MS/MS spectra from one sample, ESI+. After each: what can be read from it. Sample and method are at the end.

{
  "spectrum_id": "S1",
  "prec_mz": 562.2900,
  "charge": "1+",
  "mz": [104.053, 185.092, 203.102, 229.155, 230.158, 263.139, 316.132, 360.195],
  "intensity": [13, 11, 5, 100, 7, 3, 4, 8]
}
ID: C24H44N5O8S+; most likely C24H43N5O8S as [M+H]+. No structure assigned. Observed at 2.7 min.
Assigned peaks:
- 360.195 = C16H30N3O4S+
- 229.155 = C11H21N2O3+
- 203.102 = C8H15N2O4+
- 185.092 = C8H13N2O3+
- 104.053 = C4H10NS+

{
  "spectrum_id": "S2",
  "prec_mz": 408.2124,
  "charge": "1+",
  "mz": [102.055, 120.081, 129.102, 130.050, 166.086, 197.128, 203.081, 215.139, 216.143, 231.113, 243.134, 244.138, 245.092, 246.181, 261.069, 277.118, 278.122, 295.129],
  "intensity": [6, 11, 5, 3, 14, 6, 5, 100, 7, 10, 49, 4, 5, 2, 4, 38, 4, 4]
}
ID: C20H30N3O6+; most likely C20H29N3O6 as [M+H]+. No structure assigned. Observed at 2.8 min.
Assigned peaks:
- 277.118 = C14H17N2O4+ (loss of C6H13NO2)
- 245.092 = C13H13N2O3+ (loss of C7H17NO3)
- 243.134 = C11H19N2O4+ (loss of C9H11NO2)
- 231.113 = C13H15N2O2+ (loss of C7H15NO4)
- 215.139 = C10H19N2O3+ (loss of C10H11NO3)
- 203.081 = C11H11N2O2+
- 197.128 = C10H17N2O2+
- 166.086 = C9H12NO2+
- 129.102 = C6H13N2O+
- 120.081 = C8H10N+
- 102.055 = C4H8NO2+

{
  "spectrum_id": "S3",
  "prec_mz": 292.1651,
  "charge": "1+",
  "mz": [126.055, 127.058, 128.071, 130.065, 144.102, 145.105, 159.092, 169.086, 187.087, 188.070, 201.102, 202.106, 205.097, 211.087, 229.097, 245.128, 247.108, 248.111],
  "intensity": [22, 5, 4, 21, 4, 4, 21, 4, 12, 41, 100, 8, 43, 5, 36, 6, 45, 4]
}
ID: C15H22N3O3+; most likely C15H18N2O3 as [M+NH4]+. No structure assigned. Likely class: Carboxylic acids and derivatives. Observed at 2.9 min.
Assigned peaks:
- 247.108 = C13H15N2O3+ (loss of C2H7N)
- 245.128 = C14H17N2O2+ (loss of CH5NO)
- 229.097 = C13H13N2O2+ (loss of C2H9NO)
- 211.087 = C13H11N2O+ (loss of C2H11NO2)
- 205.097 = C11H13N2O2+ (loss of C4H9NO)
- 201.102 = C12H13N2O+ (loss of C3H9NO2)
- 188.070 = C11H10NO2+ (loss of C4H12N2O)
- 187.087 = C11H11N2O+ (loss of C4H11NO2)
- 159.092 = C10H11N2+ (loss of C5H11NO3)
- 144.102 = C7H14NO2+ (loss of C8H8N2O)
- 130.065 = C9H8N+ (loss of C6H14N2O3)
- 126.055 = C6H8NO2+ (loss of C9H14N2O)

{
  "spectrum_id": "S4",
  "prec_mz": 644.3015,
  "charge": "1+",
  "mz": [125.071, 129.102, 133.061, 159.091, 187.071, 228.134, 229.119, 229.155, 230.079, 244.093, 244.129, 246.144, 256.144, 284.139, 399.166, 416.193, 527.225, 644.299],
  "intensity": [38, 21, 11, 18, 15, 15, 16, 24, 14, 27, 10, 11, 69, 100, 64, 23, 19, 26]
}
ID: C30H42N7O9+; most likely C30H41N7O9 as [M+H]+. No structure assigned. Likely class: Polypeptides. Observed at 2.7 min.
Ranked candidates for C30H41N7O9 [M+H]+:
- 21% CC(C)C(NC(=O)C(CCC(N)=O)NC(=O)C(CC(=O)O)NC(=O)C(Cc1c[nH]c2ccccc12)NC(=O)C1CCCN1)C(=O)O (in silico)
- 79% none of these
Assigned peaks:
- 644.299 = C30H42N7O9+ precursor
- 527.225 = C25H31N6O7+ (loss of C5H11NO2)
- 284.139 = C16H18N3O2+
- 256.144 = C15H18N3O+
- 246.144 = C10H20N3O4+
- 244.129 = C10H18N3O4+
- 244.093 = C9H14N3O5+
- 230.079 = C9H8N7O+
- 229.155 = C11H21N2O3+
- 228.134 = C10H18N3O3+
- 187.071 = C7H11N2O4+
- 159.091 = C10H11N2+
- 133.061 = C4H9N2O3+
- 129.102 = C6H13N2O+
- 125.071 = C6H9N2O+

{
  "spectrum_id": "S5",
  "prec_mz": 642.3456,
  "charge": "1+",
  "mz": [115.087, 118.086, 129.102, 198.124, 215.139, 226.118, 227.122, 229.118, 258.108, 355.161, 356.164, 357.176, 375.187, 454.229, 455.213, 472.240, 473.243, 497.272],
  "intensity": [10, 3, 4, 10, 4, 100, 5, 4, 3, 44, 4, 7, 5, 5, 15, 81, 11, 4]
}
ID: C28H48N7O10+; most likely C28H47N7O10 as [M+H]+. No structure assigned. Observed at 2.5 min.
Ranked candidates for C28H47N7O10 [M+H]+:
- 10% CCC(C)C(NC(=O)CN)C(=O)N1CCCC1C(=O)NC(CCC(N)=O)C(=O)NC(CCC(=O)O)C(=O)NC(C(=O)O)C(C)C (in silico)
- 90% none of these
Assigned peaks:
- 472.240 = C20H34N5O8+ (loss of C8H14N2O2)
- 455.213 = C20H31N4O8+ (loss of C8H17N3O2)
- 454.229 = C20H32N5O7+ (loss of C8H16N2O3)
- 375.187 = C15H27N4O7+
- 229.118 = C10H17N2O4+
- 226.118 = C10H16N3O3+
- 198.124 = C9H16N3O2+
- 115.087 = C5H11N2O+

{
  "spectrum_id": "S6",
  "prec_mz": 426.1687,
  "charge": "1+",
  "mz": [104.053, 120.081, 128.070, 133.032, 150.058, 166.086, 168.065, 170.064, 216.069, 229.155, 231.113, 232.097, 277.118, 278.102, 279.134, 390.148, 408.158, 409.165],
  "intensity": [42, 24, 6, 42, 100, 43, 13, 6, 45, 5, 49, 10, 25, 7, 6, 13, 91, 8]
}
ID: C19H28N3O6S+; most likely C19H27N3O6S as [M+H]+. No structure assigned. Observed at 2.7 min.
Ranked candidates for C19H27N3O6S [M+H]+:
- 21% CSCCC(NC(=O)CCC(N)C(=O)NC(Cc1ccccc1)C(=O)O)C(=O)O (in silico)
- 79% none of these
Assigned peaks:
- 408.158 = C19H26N3O5S+ (loss of H2O)
- 390.148 = C19H24N3O4S+ (loss of 2 H2O)
- 279.134 = C14H19N2O4+ (loss of C5H9NO2S)
- 278.102 = C14H16NO5+ (loss of C5H12N2OS)
- 277.118 = C14H17N2O4+ (loss of C5H11NO2S)
- 232.097 = C13H14NO3+ (loss of C6H14N2O3S)
- 231.113 = C13H15N2O2+ (loss of C6H13NO4S)
- 229.155 = C11H21N2O3+ (loss of C8H7NO3S)
- 216.069 = C9H14NO3S+
- 170.064 = C8H12NOS+
- 168.065 = C8H10NO3+
- 166.086 = C9H12NO2+
- 150.058 = C5H12NO2S+
- 133.032 = C5H9O2S+
- 128.070 = C6H10NO2+
- 120.081 = C8H10N+
- 104.053 = C4H10NS+

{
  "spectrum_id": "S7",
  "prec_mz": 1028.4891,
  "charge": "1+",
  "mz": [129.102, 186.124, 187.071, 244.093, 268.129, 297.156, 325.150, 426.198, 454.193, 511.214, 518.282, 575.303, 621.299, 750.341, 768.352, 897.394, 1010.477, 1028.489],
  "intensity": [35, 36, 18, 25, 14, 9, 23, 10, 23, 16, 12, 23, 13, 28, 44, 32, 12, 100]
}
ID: Not annotated. Observed at 2.6 min.

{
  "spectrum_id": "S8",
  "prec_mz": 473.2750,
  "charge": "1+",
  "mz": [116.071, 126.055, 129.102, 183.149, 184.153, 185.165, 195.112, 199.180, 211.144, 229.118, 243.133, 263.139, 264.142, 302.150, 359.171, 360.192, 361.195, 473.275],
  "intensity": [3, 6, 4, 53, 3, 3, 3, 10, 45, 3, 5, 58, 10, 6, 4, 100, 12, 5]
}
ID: C25H37N4O5+; most likely C25H36N4O5 as [M+H]+. No structure assigned. Observed at 3.1 min.
Ranked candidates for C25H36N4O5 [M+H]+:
- 6% CCC(C)C(N)C(=O)N1CCCC1C(=O)N1CCCC1C(=O)NC(Cc1ccccc1)C(=O)O (in silico)
- 5% CC(C)CC(N)C(=O)N1CCCC1C(=O)N1CCCC1C(=O)NC(Cc1ccccc1)C(=O)O (in silico)
- 89% none of these
Assigned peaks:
- 473.275 = C25H37N4O5+ precursor
- 360.192 = C19H26N3O4+ (loss of C6H11NO)
- 359.171 = C18H23N4O4+ (loss of C7H14O)
- 302.150 = C16H20N3O3+ (loss of C9H17NO2)
- 263.139 = C14H19N2O3+
- 243.133 = C11H19N2O4+
- 211.144 = C11H19N2O2+
- 199.180 = C11H23N2O+
- 183.149 = C10H19N2O+
- 126.055 = C6H8NO2+

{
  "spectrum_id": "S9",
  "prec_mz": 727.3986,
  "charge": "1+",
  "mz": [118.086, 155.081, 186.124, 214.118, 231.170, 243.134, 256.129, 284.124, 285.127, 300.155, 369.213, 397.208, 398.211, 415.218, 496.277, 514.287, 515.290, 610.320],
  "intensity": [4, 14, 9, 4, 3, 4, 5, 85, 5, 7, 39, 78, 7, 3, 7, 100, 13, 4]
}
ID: C32H55N8O11+; most likely C32H54N8O11 as [M+H]+. No structure assigned. Likely class: Carboxylic acids and derivatives. Observed at 2.7 min.
Ranked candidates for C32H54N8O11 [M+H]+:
- 8% CCC(C)C(NC(=O)C(CCC(=O)O)NC(=O)CNC(=O)C1CCCN1C(=O)C(NC(=O)C(N)CC(N)=O)C(C)C)C(=O)NC(C(=O)O)C(C)C (in silico)
- 3% CC(C)CC(NC(=O)C(CCC(=O)O)NC(=O)CNC(=O)C1CCCN1C(=O)C(NC(=O)C(N)CC(N)=O)C(C)C)C(=O)NC(C(=O)O)C(C)C (in silico)
- 89% none of these
Assigned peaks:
- 514.287 = C23H40N5O8+
- 256.129 = C11H18N3O4+
- 243.134 = C11H19N2O4+
- 214.118 = C9H16N3O3+
- 186.124 = C8H16N3O2+
- 155.081 = C7H11N2O2+

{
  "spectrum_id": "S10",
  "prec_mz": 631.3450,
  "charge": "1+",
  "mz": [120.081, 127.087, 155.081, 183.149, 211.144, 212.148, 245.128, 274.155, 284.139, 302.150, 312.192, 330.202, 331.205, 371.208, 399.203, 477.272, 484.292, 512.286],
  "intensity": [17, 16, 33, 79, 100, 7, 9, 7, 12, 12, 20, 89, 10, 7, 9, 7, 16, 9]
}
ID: C31H47N6O8+; most likely C31H46N6O8 as [M+H]+. No structure assigned. Observed at 3.1 min.
Assigned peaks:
- 512.286 = C27H38N5O5+ (loss of C4H9NO3)
- 477.272 = C24H37N4O6+ (loss of C7H10N2O2)
- 330.202 = C15H28N3O5+
- 312.192 = C15H26N3O4+
- 302.150 = C16H20N3O3+
- 284.139 = C16H18N3O2+
- 274.155 = C15H20N3O2+
- 245.128 = C14H17N2O2+
- 211.144 = C11H19N2O2+
- 183.149 = C10H19N2O+
- 155.081 = C7H11N2O2+
- 127.087 = C6H11N2O+
- 120.081 = C8H10N+

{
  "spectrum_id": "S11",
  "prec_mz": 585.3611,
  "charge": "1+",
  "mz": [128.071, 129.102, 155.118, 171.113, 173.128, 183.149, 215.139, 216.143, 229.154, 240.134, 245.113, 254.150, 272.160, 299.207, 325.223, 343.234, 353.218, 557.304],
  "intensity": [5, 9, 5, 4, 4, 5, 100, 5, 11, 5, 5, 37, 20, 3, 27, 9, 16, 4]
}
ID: C27H49N6O8+; most likely C27H48N6O8 as [M+H]+. No structure assigned. Observed at 2.6 min.
Assigned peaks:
- 343.234 = C16H31N4O4+
- 272.160 = C12H22N3O4+
- 254.150 = C12H20N3O3+
- 245.113 = C10H17N2O5+
- 240.134 = C11H18N3O3+
- 229.154 = C11H21N2O3+
- 215.139 = C10H19N2O3+
- 183.149 = C10H19N2O+
- 171.113 = C8H15N2O2+
- 155.118 = C8H15N2O+
- 129.102 = C6H13N2O+
- 128.071 = C6H10NO2+

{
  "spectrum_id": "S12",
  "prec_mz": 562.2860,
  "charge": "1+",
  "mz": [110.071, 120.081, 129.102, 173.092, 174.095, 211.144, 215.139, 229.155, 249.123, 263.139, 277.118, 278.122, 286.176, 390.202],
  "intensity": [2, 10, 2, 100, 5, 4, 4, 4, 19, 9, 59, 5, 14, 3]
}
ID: C27H40N5O8+; most likely C27H39N5O8 as [M+H]+. No structure assigned. Observed at 3.0 min.
Assigned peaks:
- 286.176 = C13H24N3O4+
- 277.118 = C14H17N2O4+
- 263.139 = C14H19N2O3+
- 249.123 = C13H17N2O3+
- 229.155 = C11H21N2O3+
- 211.144 = C11H19N2O2+
- 173.092 = C7H13N2O3+
- 120.081 = C8H10N+

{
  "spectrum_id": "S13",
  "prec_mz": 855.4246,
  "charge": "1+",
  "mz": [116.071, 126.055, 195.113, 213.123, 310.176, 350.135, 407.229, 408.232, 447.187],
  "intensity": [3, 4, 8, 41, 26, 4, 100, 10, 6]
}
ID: No confident match or formula. Observed at 3.0 min.

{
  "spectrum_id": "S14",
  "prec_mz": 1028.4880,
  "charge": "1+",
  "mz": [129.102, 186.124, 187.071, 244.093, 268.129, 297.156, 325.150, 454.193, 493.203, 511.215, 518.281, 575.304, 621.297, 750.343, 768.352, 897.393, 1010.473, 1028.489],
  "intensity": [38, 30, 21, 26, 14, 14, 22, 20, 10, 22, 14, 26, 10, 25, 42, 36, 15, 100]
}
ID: Unknown. Observed at 2.7 min.

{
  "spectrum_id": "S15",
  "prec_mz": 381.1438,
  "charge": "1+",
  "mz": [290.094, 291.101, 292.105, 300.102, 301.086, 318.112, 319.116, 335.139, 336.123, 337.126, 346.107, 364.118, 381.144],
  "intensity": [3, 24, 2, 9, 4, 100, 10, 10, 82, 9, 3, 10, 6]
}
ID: C21H21N2O5+; most likely C21H20N2O5 as [M+H]+. No structure assigned. Observed at 3.2 min.
Assigned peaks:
- 381.144 = C21H21N2O5+ precursor
- 364.118 = C21H18NO5+ (loss of NH3)
- 336.123 = C20H18NO4+ (loss of CH3NO)
- 335.139 = C20H19N2O3+ (loss of CH2O2)
- 318.112 = C20H16NO3+ (loss of CH5NO2)
- 300.102 = C20H14NO2+ (loss of CH7NO3)
- 291.101 = C19H15O3+ (loss of C2H6N2O2)

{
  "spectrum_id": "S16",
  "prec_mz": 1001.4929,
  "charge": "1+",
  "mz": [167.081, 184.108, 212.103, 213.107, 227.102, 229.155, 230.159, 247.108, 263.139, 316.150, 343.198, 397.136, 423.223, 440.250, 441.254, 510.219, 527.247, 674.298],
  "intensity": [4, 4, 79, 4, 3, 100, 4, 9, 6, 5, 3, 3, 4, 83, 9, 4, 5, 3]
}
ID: Not annotated. Observed at 2.9 min.

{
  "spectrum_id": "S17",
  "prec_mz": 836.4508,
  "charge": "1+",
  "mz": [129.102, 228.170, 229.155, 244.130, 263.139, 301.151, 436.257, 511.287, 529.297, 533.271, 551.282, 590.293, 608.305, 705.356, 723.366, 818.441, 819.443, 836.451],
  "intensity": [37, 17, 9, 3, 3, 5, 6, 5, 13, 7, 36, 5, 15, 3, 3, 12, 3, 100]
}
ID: No annotation. Observed at 2.7 min.

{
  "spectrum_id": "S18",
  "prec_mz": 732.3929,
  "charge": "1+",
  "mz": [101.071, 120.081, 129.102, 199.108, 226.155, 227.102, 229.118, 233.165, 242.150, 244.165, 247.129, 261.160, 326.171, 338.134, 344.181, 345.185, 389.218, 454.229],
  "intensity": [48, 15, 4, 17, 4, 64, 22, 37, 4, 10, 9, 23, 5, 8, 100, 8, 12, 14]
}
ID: C35H54N7O10+; most likely C35H53N7O10 as [M+H]+. No structure assigned. Observed at 3.0 min.
Assigned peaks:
- 454.229 = C20H32N5O7+
- 261.160 = C15H21N2O2+
- 247.129 = C10H19N2O5+
- 244.165 = C11H22N3O3+
- 242.150 = C11H20N3O3+
- 233.165 = C14H21N2O+
- 229.118 = C10H17N2O4+
- 227.102 = C10H15N2O4+
- 226.155 = C11H20N3O2+
- 199.108 = C9H15N2O3+
- 129.102 = C6H13N2O+
- 120.081 = C8H10N+
- 101.071 = C4H9N2O+

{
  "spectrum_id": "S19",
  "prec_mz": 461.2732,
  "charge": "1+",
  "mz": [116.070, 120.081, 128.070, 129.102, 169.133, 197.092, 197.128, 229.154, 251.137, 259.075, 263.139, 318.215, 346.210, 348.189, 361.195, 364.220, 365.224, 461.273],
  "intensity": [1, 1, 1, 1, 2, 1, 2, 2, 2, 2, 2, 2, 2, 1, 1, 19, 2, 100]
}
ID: C22H38N4NaO5+; most likely C22H38N4O5 as [M+Na]+. No structure assigned. Observed at 3.0 min.
Assigned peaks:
- 461.273 = C22H38N4NaO5+ precursor
- 364.220 = C17H31N3NaO4+ (loss of C5H7NO)
- 348.189 = C16H27N3NaO4+ (loss of C6H11NO)
- 346.210 = C17H29N3NaO3+ (loss of C5H9NO2)
- 318.215 = C16H29N3NaO2+ (loss of C6H9NO3)
- 263.139 = C14H19N2O3+ (loss of C8H19N2NaO2)
- 251.137 = C11H20N2NaO3+
- 229.154 = C11H21N2O3+
- 197.128 = C10H17N2O2+
- 197.092 = C9H13N2O3+
- 169.133 = C9H17N2O+
- 129.102 = C6H13N2O+
- 120.081 = C8H10N+
- 116.070 = C5H10NO2+

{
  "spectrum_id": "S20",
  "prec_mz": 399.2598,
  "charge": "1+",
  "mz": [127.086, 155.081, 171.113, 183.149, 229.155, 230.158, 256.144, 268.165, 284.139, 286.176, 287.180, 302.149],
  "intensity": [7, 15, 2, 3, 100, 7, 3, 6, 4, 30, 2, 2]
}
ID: C19H35N4O5+; most likely C19H34N4O5 as [M+H]+. No structure assigned. Observed at 2.7 min.
Ranked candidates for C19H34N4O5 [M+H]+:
- 4% CC(C)CC(N)C(=O)NCC(=O)N1CCCC1C(=O)NC(CC(C)C)C(=O)O (in silico)
- 3% CCC(C)C(NC(=O)C1CCCN1C(=O)CNC(=O)C(N)CC(C)C)C(=O)O (in silico)
- 3% CCC(C)C(N)C(=O)NCC(=O)N1CCCC1C(=O)NC(CC(C)C)C(=O)O (in silico)
- 90% none of these
Assigned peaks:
- 286.176 = C13H24N3O4+ (loss of C6H11NO)
- 268.165 = C13H22N3O3+ (loss of C6H13NO2)
- 229.155 = C11H21N2O3+ (loss of C8H14N2O2)
- 155.081 = C7H11N2O2+
- 127.086 = C6H11N2O+

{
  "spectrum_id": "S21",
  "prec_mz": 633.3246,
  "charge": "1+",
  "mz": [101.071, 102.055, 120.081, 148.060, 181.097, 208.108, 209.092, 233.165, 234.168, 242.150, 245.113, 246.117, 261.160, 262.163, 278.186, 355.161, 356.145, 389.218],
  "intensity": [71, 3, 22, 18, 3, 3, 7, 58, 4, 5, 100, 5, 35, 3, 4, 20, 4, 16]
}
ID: C30H45N6O9+; most likely C30H44N6O9 as [M+H]+. No structure assigned. Observed at 2.4 min.
Ranked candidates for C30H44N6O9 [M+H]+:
- 10% CC(C)CC(NC(=O)C(N)Cc1ccccc1)C(=O)NC(CCC(N)=O)C(=O)N1CCCC1C(=O)NC(CCC(=O)O)C(=O)O (in silico)
- 3% CCC(C)C(NC(=O)C(N)Cc1ccccc1)C(=O)NC(CCC(N)=O)C(=O)N1CCCC1C(=O)NC(CCC(=O)O)C(=O)O (in silico)
- 87% none of these
Assigned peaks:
- 355.161 = C15H23N4O6+
- 278.186 = C15H24N3O2+
- 261.160 = C15H21N2O2+
- 242.150 = C11H20N3O3+
- 233.165 = C14H21N2O+
- 209.092 = C10H13N2O3+
- 148.060 = C5H10NO4+
- 120.081 = C8H10N+
- 101.071 = C4H9N2O+

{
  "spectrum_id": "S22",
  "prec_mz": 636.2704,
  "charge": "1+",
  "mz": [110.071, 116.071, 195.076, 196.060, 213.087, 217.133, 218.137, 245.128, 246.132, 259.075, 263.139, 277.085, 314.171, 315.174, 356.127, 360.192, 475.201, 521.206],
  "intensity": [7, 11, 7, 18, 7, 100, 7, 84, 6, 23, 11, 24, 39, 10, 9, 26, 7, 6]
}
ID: C29H42N5O9S+; most likely C29H41N5O9S as [M+H]+. No structure assigned. Observed at 2.6 min.
Ranked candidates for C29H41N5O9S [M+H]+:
- 22% CS(=O)CCC(NC(=O)C(N)CCC(=O)O)C(=O)N1CCCC1C(=O)NC(Cc1ccccc1)C(=O)N1CCCC1C(=O)O (in silico)
- 78% none of these
Assigned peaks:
- 521.206 = C24H33N4O7S+ (loss of C5H9NO2)
- 356.127 = C15H22N3O5S+
- 314.171 = C14H24N3O5+
- 263.139 = C14H19N2O3+
- 245.128 = C14H17N2O2+
- 217.133 = C13H17N2O+
- 213.087 = C9H13N2O4+
- 196.060 = C9H10NO4+
- 195.076 = C9H11N2O3+
- 116.071 = C5H10NO2+
- 110.071 = C5H8N3+

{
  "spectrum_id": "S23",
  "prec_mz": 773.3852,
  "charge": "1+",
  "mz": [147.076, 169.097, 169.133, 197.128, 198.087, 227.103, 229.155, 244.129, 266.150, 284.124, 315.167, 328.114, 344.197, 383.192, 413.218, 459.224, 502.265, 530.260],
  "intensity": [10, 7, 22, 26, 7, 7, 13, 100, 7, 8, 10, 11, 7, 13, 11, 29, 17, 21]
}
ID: Unknown. Observed at 2.6 min.

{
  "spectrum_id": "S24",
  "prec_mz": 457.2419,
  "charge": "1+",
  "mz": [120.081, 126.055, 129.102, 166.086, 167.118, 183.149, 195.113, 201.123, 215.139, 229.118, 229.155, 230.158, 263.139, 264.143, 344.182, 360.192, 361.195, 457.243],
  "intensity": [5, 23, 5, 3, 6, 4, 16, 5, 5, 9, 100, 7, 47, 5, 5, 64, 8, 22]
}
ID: C24H33N4O5+; most likely C24H32N4O5 as [M+H]+. No structure assigned. Observed at 2.5 min.
Ranked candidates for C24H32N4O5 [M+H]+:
- 21% O=C(O)C(Cc1ccccc1)NC(=O)C1CCCN1C(=O)C1CCCN1C(=O)C1CCCN1 (in silico)
- 79% none of these
Assigned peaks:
- 457.243 = C24H33N4O5+ precursor
- 360.192 = C19H26N3O4+ (loss of C5H7NO)
- 263.139 = C14H19N2O3+ (loss of C10H14N2O2)
- 229.155 = C11H21N2O3+
- 229.118 = C10H17N2O4+
- 215.139 = C10H19N2O3+
- 201.123 = C9H17N2O3+
- 195.113 = C10H15N2O2+
- 167.118 = C9H15N2O+
- 129.102 = C6H13N2O+
- 126.055 = C6H8NO2+
- 120.081 = C8H10N+

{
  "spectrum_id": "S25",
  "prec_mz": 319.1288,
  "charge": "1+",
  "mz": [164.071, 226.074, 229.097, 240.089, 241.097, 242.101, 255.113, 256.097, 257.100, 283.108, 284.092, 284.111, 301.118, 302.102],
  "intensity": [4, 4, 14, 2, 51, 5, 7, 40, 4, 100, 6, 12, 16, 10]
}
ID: C16H19N2O5+; most likely C16H18N2O5 as [M+H]+. No structure assigned. Observed at 3.1 min.
Ranked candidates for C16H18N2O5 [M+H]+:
- 19% C=CC1=C(C)C(=O)NC1(O)C=C1NC(=O)C(CCC(=O)O)=C1C
- 8% C=CC1=C(C)C(=O)NC1=CC1(O)NC(=O)C(CCC(=O)O)=C1C
- 6% C=CC1=C(C)C(O)(C=C2NC(=O)C(CCC(=O)O)=C2C)NC1=O
- 67% none of these
Assigned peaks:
- 302.102 = C16H16NO5+ (loss of NH3)
- 301.118 = C16H17N2O4+ (loss of H2O)
- 284.092 = C16H14NO4+ (loss of H2O + NH3)
- 283.108 = C16H15N2O3+ (loss of 2 H2O)
- 256.097 = C15H14NO3+ (loss of CH5NO2)
- 255.113 = C15H15N2O2+ (loss of CH2O2 + H2O)
- 241.097 = C14H13N2O2+ (loss of C2H6O3)
- 229.097 = C13H13N2O2+ (loss of C3H6O3)

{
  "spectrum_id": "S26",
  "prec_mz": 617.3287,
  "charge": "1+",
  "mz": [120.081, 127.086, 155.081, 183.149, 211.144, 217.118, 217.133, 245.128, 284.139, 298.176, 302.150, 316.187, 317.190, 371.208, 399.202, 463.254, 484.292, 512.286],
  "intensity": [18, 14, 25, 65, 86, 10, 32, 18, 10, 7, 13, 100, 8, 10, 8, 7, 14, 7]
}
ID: C30H45N6O8+; most likely C30H44N6O8 as [M+H]+. No structure assigned. Likely class: Polypeptides. Observed at 3.1 min.
Ranked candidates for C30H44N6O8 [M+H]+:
- 8% CC(C)CC(NC(=O)C1CCCN1C(=O)C(Cc1ccccc1)NC(=O)C1CCCN1C(=O)CN)C(=O)NC(CO)C(=O)O (in silico)
- 8% CCC(C)C(NC(=O)C1CCCN1C(=O)C(Cc1ccccc1)NC(=O)C1CCCN1C(=O)CN)C(=O)NC(CO)C(=O)O (in silico)
- 84% none of these
Assigned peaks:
- 512.286 = C27H38N5O5+ (loss of C3H7NO3)
- 463.254 = C23H35N4O6+ (loss of C7H10N2O2)
- 316.187 = C14H26N3O5+
- 302.150 = C16H20N3O3+
- 298.176 = C14H24N3O4+
- 284.139 = C16H18N3O2+
- 245.128 = C14H17N2O2+
- 217.133 = C13H17N2O+
- 217.118 = C9H17N2O4+
- 211.144 = C11H19N2O2+
- 183.149 = C10H19N2O+
- 155.081 = C7H11N2O2+
- 127.086 = C6H11N2O+
- 120.081 = C8H10N+

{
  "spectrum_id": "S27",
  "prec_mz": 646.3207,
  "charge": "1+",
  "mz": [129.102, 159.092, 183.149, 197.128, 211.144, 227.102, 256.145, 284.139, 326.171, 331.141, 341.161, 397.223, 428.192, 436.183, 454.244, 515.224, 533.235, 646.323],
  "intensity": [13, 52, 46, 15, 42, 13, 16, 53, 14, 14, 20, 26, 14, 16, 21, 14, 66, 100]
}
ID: C30H44N7O9+; most likely C30H43N7O9 as [M+H]+. No structure assigned. Observed at 2.8 min.
Assigned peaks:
- 646.323 = C30H44N7O9+ precursor
- 533.235 = C24H33N6O8+ (loss of C6H11NO)
- 515.224 = C24H31N6O7+ (loss of C6H13NO2)
- 436.183 = C19H26N5O7+
- 284.139 = C16H18N3O2+
- 256.145 = C15H18N3O+
- 227.102 = C10H15N2O4+
- 211.144 = C11H19N2O2+
- 197.128 = C10H17N2O2+
- 183.149 = C10H19N2O+
- 159.092 = C10H11N2+
- 129.102 = C6H13N2O+

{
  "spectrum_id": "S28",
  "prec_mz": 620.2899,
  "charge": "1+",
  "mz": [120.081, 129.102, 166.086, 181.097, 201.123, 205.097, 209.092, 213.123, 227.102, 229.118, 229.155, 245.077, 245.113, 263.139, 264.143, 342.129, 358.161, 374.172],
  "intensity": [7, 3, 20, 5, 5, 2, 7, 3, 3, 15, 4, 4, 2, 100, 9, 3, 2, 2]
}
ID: The ion is C29H42N5O10+. Observed at 2.9 min.
Assigned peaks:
- 263.139 = C14H19N2O3+
- 229.155 = C11H21N2O3+
- 229.118 = C10H17N2O4+
- 209.092 = C10H13N2O3+
- 201.123 = C9H17N2O3+
- 181.097 = C9H13N2O2+
- 166.086 = C9H12NO2+
- 120.081 = C8H10N+

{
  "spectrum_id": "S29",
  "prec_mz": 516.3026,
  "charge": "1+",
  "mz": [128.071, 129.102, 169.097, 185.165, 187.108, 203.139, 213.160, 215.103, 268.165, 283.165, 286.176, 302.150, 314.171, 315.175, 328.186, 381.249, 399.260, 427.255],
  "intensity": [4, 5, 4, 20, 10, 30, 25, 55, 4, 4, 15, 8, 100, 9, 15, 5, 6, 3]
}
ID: C23H42N5O8+; most likely C23H41N5O8 as [M+H]+. No structure assigned. Observed at 2.4 min.
Assigned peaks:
- 399.260 = C19H35N4O5+ (loss of C4H7NO3)
- 328.186 = C15H26N3O5+ (loss of C8H16N2O3)
- 314.171 = C14H24N3O5+
- 286.176 = C13H24N3O4+
- 283.165 = C14H23N2O4+
- 268.165 = C13H22N3O3+
- 215.103 = C9H15N2O4+
- 213.160 = C11H21N2O2+
- 203.139 = C9H19N2O3+
- 187.108 = C8H15N2O3+
- 185.165 = C10H21N2O+
- 129.102 = C6H13N2O+
- 128.071 = C6H10NO2+

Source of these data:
Source: Streptomyces sp.
MS platform: Q Exactive
Sample metadata: material: culture extract; method: C18 reversed phase, positive mode DDA, Q Exactive; medium: ISP-2 agar; extract: methanol; time: 14 days
Study: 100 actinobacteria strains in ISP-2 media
Keywords: Streptomyces, Natural Products, Actinobacteria
Accession: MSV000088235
